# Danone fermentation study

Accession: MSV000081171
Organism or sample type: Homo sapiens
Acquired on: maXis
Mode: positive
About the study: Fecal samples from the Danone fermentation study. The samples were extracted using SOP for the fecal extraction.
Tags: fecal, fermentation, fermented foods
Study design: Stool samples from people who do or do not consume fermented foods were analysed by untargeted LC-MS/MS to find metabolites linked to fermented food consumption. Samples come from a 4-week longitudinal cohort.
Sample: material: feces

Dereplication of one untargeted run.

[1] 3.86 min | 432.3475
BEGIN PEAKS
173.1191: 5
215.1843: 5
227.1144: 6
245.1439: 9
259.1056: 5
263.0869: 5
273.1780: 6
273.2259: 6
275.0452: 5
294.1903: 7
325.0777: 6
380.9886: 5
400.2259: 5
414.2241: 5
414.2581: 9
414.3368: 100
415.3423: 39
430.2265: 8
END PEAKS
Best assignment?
The ion is C27H46NO3+. Estimated probability 0.98.
Annotated peaks: 414.3368: C27H44NO2+ loss of H2O

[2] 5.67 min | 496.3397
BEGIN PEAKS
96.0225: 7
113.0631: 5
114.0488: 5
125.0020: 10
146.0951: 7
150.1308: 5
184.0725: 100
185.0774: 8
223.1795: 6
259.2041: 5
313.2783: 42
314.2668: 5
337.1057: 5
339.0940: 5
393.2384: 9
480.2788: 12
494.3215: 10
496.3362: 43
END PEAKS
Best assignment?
The ion is C24H51NO7P+. Class: Glycerophospholipids. Estimated probability 0.99.
Annotated peaks: 496.3362: C24H51NO7P+ (precursor) | 184.0725: C5H15NO4P+

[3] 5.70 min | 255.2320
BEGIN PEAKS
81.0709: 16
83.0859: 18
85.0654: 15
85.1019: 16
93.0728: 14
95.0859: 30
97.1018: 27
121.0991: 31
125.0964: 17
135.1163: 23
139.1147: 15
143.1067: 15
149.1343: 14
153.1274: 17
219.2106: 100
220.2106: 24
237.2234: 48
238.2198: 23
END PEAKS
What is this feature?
The ion is C16H31O2+. Estimated probability 1.00.
Annotated peaks: 219.2106: C16H27+ loss of 2 H2O | 153.1274: C10H17O+ | 143.1067: C8H15O2+ | 135.1163: C10H15+ | 125.0964: C8H13O+ | 97.1018: C7H13+ | 95.0859: C7H11+ | 85.1019: C6H13+ | 85.0654: C5H9O+ | 83.0859: C6H11+ | 81.0709: C6H9+

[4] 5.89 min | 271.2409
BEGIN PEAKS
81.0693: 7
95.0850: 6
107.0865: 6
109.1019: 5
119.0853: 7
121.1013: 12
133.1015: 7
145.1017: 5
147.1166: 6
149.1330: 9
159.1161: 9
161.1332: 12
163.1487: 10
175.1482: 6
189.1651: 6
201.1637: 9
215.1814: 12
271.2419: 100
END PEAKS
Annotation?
The ion is C20H31+. Estimated probability 1.00.
Annotated peaks: 271.2419: C20H31+ (precursor) | 201.1637: C15H21+ loss of C5H10 | 175.1482: C13H19+ loss of C7H12 | 163.1487: C12H19+ | 161.1332: C12H17+ | 159.1161: C12H15+ | 149.1330: C11H17+ | 147.1166: C11H15+ | 145.1017: C11H13+ | 133.1015: C10H13+ | 121.1013: C9H13+ | 119.0853: C9H11+ | 109.1019: C8H13+ | 107.0865: C8H11+ | 95.0850: C7H11+ | 81.0693: C6H9+

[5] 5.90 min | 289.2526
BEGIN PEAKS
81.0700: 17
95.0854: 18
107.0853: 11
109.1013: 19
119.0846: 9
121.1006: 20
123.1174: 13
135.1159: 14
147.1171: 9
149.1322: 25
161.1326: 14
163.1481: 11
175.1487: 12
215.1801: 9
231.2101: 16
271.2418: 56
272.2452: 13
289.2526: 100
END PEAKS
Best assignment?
The ion is C20H33O+. Class: Prenol lipids. Estimated probability 1.00.
Annotated peaks: 289.2526: C20H33O+ (precursor) | 271.2418: C20H31+ loss of H2O | 231.2101: C17H27+ loss of C3H6O | 215.1801: C16H23+ loss of C4H10O | 175.1487: C13H19+ | 163.1481: C12H19+ | 161.1326: C12H17+ | 149.1322: C11H17+ | 147.1171: C11H15+ | 135.1159: C10H15+ | 123.1174: C9H15+ | 121.1006: C9H13+ | 119.0846: C9H11+ | 109.1013: C8H13+ | 107.0853: C8H11+ | 95.0854: C7H11+ | 81.0700: C6H9+

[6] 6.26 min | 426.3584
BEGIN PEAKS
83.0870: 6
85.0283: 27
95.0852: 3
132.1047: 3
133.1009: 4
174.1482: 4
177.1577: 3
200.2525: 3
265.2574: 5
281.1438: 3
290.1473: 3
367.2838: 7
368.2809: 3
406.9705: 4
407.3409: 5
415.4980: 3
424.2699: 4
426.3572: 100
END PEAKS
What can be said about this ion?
Level 3: CAR 18:1 | C25H47NO4 | [M+H]+.
Annotated peaks: 426.3572: C25H48NO4+ (precursor) | 407.3409: C25H45NO3+• | 368.2809: C21H38NO4+ loss of C4H10 | 367.2838: C22H39O4+ loss of C3H9N | 174.1482: C9H20NO2+ | 133.1009: C10H13+ | 95.0852: C7H11+ | 85.0283: C4H5O2+

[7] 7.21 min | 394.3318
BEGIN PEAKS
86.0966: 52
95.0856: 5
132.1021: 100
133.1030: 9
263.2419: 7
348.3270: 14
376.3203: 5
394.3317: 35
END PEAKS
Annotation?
The ion is C24H44NO3+. Class: Carboxylic acids and derivatives. Estimated probability 1.00.
Annotated peaks: 394.3317: C24H44NO3+ (precursor) | 376.3203: C24H42NO2+ loss of H2O | 348.3270: C23H42NO+ loss of CH2O2 | 132.1021: C6H14NO2+ | 95.0856: C7H11+ | 86.0966: C5H12N+

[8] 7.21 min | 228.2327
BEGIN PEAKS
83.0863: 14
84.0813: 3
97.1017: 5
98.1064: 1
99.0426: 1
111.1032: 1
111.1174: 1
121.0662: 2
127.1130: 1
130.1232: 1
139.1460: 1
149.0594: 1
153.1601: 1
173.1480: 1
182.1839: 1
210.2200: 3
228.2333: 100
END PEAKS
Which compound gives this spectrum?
The ion is C14H30NO+. Estimated probability 0.95.
Annotated peaks: 228.2333: C14H30NO+ (precursor) | 130.1232: C7H16NO+ loss of C7H14 | 111.1174: C8H15+ | 97.1017: C7H13+ | 84.0813: C5H10N+ | 83.0863: C6H11+
